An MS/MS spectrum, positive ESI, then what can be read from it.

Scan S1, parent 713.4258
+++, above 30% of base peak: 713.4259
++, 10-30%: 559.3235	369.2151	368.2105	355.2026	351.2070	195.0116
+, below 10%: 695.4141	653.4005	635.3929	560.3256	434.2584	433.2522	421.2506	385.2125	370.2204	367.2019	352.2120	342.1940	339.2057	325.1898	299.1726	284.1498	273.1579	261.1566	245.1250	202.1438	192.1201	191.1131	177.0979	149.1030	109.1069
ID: Ion C35H54FN10O5+; neutral C35H53FN10O5, RDBE 14; structure open. Retention time: 17.7 min.
Peak formulas, by exact mass: 149.1030 = C4H13N4O2+; 177.0979 = C5H13N4O3+; 202.1438 = C10H20NO3+; 653.4005 = C33H51N9O5+•; 695.4141 = C35H52FN10O4+ (loss of H2O); 713.4259 = C35H54FN10O5+ precursor

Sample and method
Source: Pseudo-nitzschia multistriata
Mass spectrometer: Bruker Daltonics maXis series
Preparation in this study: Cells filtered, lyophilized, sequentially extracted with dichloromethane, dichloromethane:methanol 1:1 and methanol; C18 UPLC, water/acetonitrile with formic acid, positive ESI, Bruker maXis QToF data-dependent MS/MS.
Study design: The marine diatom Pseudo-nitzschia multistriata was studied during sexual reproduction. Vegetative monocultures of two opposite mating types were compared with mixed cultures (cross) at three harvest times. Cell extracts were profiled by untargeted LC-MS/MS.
Medium: artificial sea water
Material: cell pellet endo-metabolites
Title: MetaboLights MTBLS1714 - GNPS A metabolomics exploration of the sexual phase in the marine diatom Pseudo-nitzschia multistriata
Keywords: GNPS Metabolomics MetaboLights
MassIVE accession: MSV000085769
